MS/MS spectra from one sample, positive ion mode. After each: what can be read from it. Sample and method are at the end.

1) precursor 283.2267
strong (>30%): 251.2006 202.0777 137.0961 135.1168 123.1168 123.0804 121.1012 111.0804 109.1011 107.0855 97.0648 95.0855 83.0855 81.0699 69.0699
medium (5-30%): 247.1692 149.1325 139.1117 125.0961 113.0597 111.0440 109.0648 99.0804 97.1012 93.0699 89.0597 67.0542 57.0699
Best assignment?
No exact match. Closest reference: FA 16:1 ([M+H-H2O]+ 237.2213), shifted by +46.0055 (+CH2O2). Ion formula C17H31O3+. The scaffold is a hypothesis. tR 625 s.
Peak formulas, by exact mass: 149.1325 = C11H17+ (C6H14O3 lost) | 139.1117 = C9H15O+ (C8H16O2 lost) | 135.1168 = C10H15+ (C7H16O3 lost) | 113.0597 = C6H9O2+ (C11H22O lost) | 111.0804 = C7H11O+ (C10H20O2 lost) | 109.1011 = C8H13+ (C9H18O3 lost) | 107.0855 = C8H11+ (C9H20O3 lost) | 99.0804 = C6H11O+ (C11H20O2 lost) | 97.1012 = C7H13+ (C10H18O3 lost) | 97.0648 = C6H9O+ (C11H22O2 lost) | 95.0855 = C7H11+ (C10H20O3 lost) | 93.0699 = C7H9+ (C10H22O3 lost) | 83.0855 = C6H11+ | 81.0699 = C6H9+ | 69.0699 = C5H9+ | 67.0542 = C5H7+ | 57.0699 = C4H9+

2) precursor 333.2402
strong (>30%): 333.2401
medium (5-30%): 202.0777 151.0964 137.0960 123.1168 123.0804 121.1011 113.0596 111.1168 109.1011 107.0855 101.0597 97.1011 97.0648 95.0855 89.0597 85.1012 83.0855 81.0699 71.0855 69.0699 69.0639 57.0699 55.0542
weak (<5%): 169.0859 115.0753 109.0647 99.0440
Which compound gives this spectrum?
The ion is C19H34NaO3+. This ion alone may not settle the call. tR 664 s.
Peak formulas, by exact mass: 333.2401 = C19H34NaO3+ precursor | 169.0859 = C9H13O3+ (C10H21Na lost) | 115.0753 = C6H11O2+ | 113.0596 = C6H9O2+ | 111.1168 = C8H15+ | 109.1011 = C8H13+ | 109.0647 = C7H9O+ | 107.0855 = C8H11+ | 101.0597 = C5H9O2+ | 99.0440 = C5H7O2+ | 97.1011 = C7H13+ | 97.0648 = C6H9O+ | 95.0855 = C7H11+ | 85.1012 = C6H13+ | 83.0855 = C6H11+ | 81.0699 = C6H9+ | 71.0855 = C5H11+ | 69.0699 = C5H9+ | 57.0699 = C4H9+ | 55.0542 = C4H7+

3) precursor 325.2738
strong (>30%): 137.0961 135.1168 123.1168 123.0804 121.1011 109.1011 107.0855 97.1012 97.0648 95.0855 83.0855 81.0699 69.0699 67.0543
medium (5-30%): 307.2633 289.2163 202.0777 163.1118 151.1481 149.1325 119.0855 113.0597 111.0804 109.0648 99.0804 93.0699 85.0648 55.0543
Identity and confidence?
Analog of FA 18:2; mass difference +44.0262, +C2H4O. Formula C20H36O3, [M+H]+. Treat the relationship as a lead only. tR 639 s.
Peak formulas, by exact mass: 163.1118 = C11H15O+ (C9H22O2 lost) | 149.1325 = C11H17+ (C9H20O3 lost) | 135.1168 = C10H15+ (C10H22O3 lost) | 119.0855 = C9H11+ | 111.0804 = C7H11O+ | 109.1011 = C8H13+ | 109.0648 = C7H9O+ | 107.0855 = C8H11+ | 99.0804 = C6H11O+ | 97.1012 = C7H13+ | 97.0648 = C6H9O+ | 95.0855 = C7H11+ | 93.0699 = C7H9+ | 85.0648 = C5H9O+ | 83.0855 = C6H11+ | 81.0699 = C6H9+ | 69.0699 = C5H9+ | 67.0543 = C5H7+ | 55.0543 = C4H7+

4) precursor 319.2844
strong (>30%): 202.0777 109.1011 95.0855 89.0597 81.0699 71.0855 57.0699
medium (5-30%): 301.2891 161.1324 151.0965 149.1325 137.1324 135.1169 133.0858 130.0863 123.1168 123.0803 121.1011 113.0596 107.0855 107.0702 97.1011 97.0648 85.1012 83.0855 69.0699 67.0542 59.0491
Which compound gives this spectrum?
Likely formula C18H38O4 ([M+H]+, ion C18H39O4+). tR 643 s.
Peak formulas, by exact mass: 161.1324 = C12H17+ (C6H22O4 lost) | 151.0965 = C6H15O4+ (C12H24 lost) | 149.1325 = C11H17+ (C7H22O4 lost) | 137.1324 = C10H17+ (C8H22O4 lost) | 135.1169 = C10H15+ (C8H24O4 lost) | 113.0596 = C6H9O2+ | 109.1011 = C8H13+ | 107.0855 = C8H11+ | 107.0702 = C4H11O3+ | 97.1011 = C7H13+ | 97.0648 = C6H9O+ | 95.0855 = C7H11+ | 85.1012 = C6H13+ | 83.0855 = C6H11+ | 81.0699 = C6H9+ | 71.0855 = C5H11+ | 69.0699 = C5H9+ | 67.0542 = C5H7+ | 59.0491 = C3H7O+ | 57.0699 = C4H9+
Chance of each structure for C18H38O4 [M+H]+: Triethylene Glycol Monododecyl Ether, CCCCCCCCCCCCOCCOCCOCCO 0.20 | none of these 0.80

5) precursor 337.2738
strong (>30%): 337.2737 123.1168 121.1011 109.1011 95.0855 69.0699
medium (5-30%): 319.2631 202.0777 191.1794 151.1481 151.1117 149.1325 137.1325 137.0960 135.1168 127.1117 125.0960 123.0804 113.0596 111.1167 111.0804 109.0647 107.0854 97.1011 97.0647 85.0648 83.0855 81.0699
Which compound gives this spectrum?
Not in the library, but it fragments like FA 18:3;O offset by +42.0470 = +C3H6. Formula C21H36O3, [M+H]+. The formula is firmer than the structure. tR 620 s.
Peak formulas, by exact mass: 337.2737 = C21H37O3+ precursor | 319.2631 = C21H35O2+ (H2O lost) | 191.1794 = C14H23+ (C7H14O3 lost) | 151.1481 = C11H19+ (C10H18O3 lost) | 151.1117 = C10H15O+ (C11H22O2 lost) | 149.1325 = C11H17+ (C10H20O3 lost) | 137.1325 = C10H17+ | 135.1168 = C10H15+ | 111.1167 = C8H15+ | 111.0804 = C7H11O+ | 109.1011 = C8H13+ | 109.0647 = C7H9O+ | 107.0854 = C8H11+ | 97.1011 = C7H13+ | 97.0647 = C6H9O+ | 95.0855 = C7H11+ | 83.0855 = C6H11+ | 81.0699 = C6H9+ | 69.0699 = C5H9+

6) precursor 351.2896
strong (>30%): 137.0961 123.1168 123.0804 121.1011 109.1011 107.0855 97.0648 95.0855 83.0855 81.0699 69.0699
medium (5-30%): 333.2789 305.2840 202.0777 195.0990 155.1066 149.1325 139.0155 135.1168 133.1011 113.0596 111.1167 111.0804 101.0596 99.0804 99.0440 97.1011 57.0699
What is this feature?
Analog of FA 18:2;O; mass difference +54.0470, +C4H6. Ion C22H39O3+, neutral C22H38O3. The scaffold is a hypothesis. tR 620 s.
Peak formulas, by exact mass: 333.2789 = C22H37O2+ (H2O lost) | 149.1325 = C11H17+ | 135.1168 = C10H15+ | 133.1011 = C10H13+ | 111.1167 = C8H15+ | 111.0804 = C7H11O+ | 109.1011 = C8H13+ | 107.0855 = C8H11+ | 99.0804 = C6H11O+ | 97.1011 = C7H13+ | 97.0648 = C6H9O+ | 95.0855 = C7H11+ | 83.0855 = C6H11+ | 81.0699 = C6H9+ | 69.0699 = C5H9+ | 57.0699 = C4H9+

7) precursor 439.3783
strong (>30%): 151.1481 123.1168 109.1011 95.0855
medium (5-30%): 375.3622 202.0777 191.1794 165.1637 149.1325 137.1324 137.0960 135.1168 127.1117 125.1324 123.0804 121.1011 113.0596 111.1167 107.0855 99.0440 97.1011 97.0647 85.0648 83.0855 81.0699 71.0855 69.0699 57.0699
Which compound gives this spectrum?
Likely formula C27H50O4 ([M+H]+, ion C27H51O4+). tR 670 s.
Peak formulas, by exact mass: 375.3622 = C26H47O+ (CH2O2 + H2O lost) | 191.1794 = C14H23+ | 165.1637 = C12H21+ | 151.1481 = C11H19+ | 149.1325 = C11H17+ | 137.1324 = C10H17+ | 135.1168 = C10H15+ | 127.1117 = C8H15O+ | 125.1324 = C9H17+ | 113.0596 = C6H9O2+ | 111.1167 = C8H15+ | 109.1011 = C8H13+ | 107.0855 = C8H11+ | 99.0440 = C5H7O2+ | 97.1011 = C7H13+ | 97.0647 = C6H9O+ | 95.0855 = C7H11+ | 85.0648 = C5H9O+ | 83.0855 = C6H11+ | 81.0699 = C6H9+ | 71.0855 = C5H11+ | 69.0699 = C5H9+ | 57.0699 = C4H9+

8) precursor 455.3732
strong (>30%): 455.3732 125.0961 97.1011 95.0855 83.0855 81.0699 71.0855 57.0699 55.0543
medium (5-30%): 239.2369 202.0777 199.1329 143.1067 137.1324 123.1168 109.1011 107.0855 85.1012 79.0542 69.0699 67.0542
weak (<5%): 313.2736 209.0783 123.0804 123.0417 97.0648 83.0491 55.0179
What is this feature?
Tentative composition C27H51O5+. Class: Glycerolipids. tR 645 s.
Peak formulas, by exact mass: 455.3732 = C27H51O5+ precursor | 313.2736 = C19H37O3+ (C8H14O2 lost) | 239.2369 = C16H31O+ | 199.1329 = C11H19O3+ | 143.1067 = C8H15O2+ | 137.1324 = C10H17+ | 109.1011 = C8H13+ | 107.0855 = C8H11+ | 97.1011 = C7H13+ | 97.0648 = C6H9O+ | 95.0855 = C7H11+ | 85.1012 = C6H13+ | 83.0855 = C6H11+ | 83.0491 = C5H7O+ | 81.0699 = C6H9+ | 79.0542 = C6H7+ | 71.0855 = C5H11+ | 69.0699 = C5H9+ | 67.0542 = C5H7+ | 57.0699 = C4H9+ | 55.0543 = C4H7+ | 55.0179 = C3H3O+

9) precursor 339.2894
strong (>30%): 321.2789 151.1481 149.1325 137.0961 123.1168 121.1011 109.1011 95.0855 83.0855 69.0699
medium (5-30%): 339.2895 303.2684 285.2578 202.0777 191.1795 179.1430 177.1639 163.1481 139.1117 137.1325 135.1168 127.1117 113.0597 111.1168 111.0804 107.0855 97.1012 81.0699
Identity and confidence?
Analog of FA 18:2;O; mass difference +42.0470, +C3H6. Ion C21H39O3+, neutral C21H38O3. Treat the relationship as a lead only. tR 629 s.
Peak formulas, by exact mass: 339.2895 = C21H39O3+ precursor | 321.2789 = C21H37O2+ (H2O lost) | 303.2684 = C21H35O+ (2 H2O lost) | 285.2578 = C21H33+ (3 H2O lost) | 191.1795 = C14H23+ (C7H16O3 lost) | 177.1639 = C13H21+ (C8H18O3 lost) | 163.1481 = C12H19+ (C9H20O3 lost) | 151.1481 = C11H19+ (C10H20O3 lost) | 149.1325 = C11H17+ (C10H22O3 lost) | 139.1117 = C9H15O+ | 137.1325 = C10H17+ | 135.1168 = C10H15+ | 127.1117 = C8H15O+ | 111.1168 = C8H15+ | 111.0804 = C7H11O+ | 109.1011 = C8H13+ | 107.0855 = C8H11+ | 97.1012 = C7H13+ | 95.0855 = C7H11+ | 83.0855 = C6H11+ | 81.0699 = C6H9+ | 69.0699 = C5H9+

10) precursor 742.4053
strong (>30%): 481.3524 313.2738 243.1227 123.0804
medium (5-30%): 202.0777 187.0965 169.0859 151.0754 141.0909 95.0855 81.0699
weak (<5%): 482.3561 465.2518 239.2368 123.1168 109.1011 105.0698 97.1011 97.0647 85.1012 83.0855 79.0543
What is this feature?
Precursor ion composition C29H59F3N5O13+; no structure assigned. tR 626 s.
Peak formulas, by exact mass: 313.2738 = C19H37O3+ | 243.1227 = C12H19O5+ | 187.0965 = C9H15O4+ | 169.0859 = C9H13O3+ | 151.0754 = C9H11O2+ | 141.0909 = C8H13O2+ | 109.1011 = C8H13+ | 105.0698 = C8H9+ | 95.0855 = C7H11+ | 81.0699 = C6H9+ | 79.0543 = C6H7+

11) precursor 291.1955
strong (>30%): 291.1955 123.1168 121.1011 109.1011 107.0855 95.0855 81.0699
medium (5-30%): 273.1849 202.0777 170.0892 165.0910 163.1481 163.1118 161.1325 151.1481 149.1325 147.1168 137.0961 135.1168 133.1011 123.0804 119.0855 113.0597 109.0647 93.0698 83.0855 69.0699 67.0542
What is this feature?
Level 3: related to FA 18:4, with +O -H2 (+13.9793 Da). Ion C18H27O3+, neutral C18H26O3. The scaffold is a hypothesis. tR 632 s.
Peak formulas, by exact mass: 291.1955 = C18H27O3+ precursor | 273.1849 = C18H25O2+ (H2O lost) | 165.0910 = C10H13O2+ (C8H14O lost) | 163.1481 = C12H19+ (C6H8O3 lost) | 163.1118 = C11H15O+ (C7H12O2 lost) | 161.1325 = C12H17+ (C6H10O3 lost) | 149.1325 = C11H17+ (C7H10O3 lost) | 147.1168 = C11H15+ (C7H12O3 lost) | 135.1168 = C10H15+ (C8H12O3 lost) | 133.1011 = C10H13+ (C8H14O3 lost) | 119.0855 = C9H11+ (C9H16O3 lost) | 109.1011 = C8H13+ (C10H14O3 lost) | 109.0647 = C7H9O+ (C11H18O2 lost) | 107.0855 = C8H11+ (C10H16O3 lost) | 95.0855 = C7H11+ (C11H16O3 lost) | 93.0698 = C7H9+ (C11H18O3 lost) | 83.0855 = C6H11+ | 81.0699 = C6H9+ | 69.0699 = C5H9+ | 67.0542 = C5H7+

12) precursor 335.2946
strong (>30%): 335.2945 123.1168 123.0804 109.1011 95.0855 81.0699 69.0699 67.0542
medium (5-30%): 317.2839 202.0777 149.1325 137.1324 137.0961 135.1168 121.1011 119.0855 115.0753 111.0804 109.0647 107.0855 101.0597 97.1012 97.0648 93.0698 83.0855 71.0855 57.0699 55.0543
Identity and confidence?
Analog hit: FA 18:2;O | [M+H-H2O]+ | delta +56.0626 | +C4H8. That gives C22H39O2+. Reads as C4H8 more (longer chain). The scaffold is a hypothesis. tR 652 s.
Peak formulas, by exact mass: 335.2945 = C22H39O2+ precursor | 317.2839 = C22H37O+ (H2O lost) | 149.1325 = C11H17+ (C11H22O2 lost) | 137.1324 = C10H17+ (C12H22O2 lost) | 135.1168 = C10H15+ | 119.0855 = C9H11+ | 111.0804 = C7H11O+ | 109.1011 = C8H13+ | 107.0855 = C8H11+ | 97.1012 = C7H13+ | 97.0648 = C6H9O+ | 95.0855 = C7H11+ | 93.0698 = C7H9+ | 83.0855 = C6H11+ | 81.0699 = C6H9+ | 71.0855 = C5H11+ | 69.0699 = C5H9+ | 67.0542 = C5H7+ | 57.0699 = C4H9+ | 55.0543 = C4H7+

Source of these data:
Source given for the study: environmental samples
Sample: method: laboratory 19; material: algae extract; extract: PPL solid-phase extraction
Study: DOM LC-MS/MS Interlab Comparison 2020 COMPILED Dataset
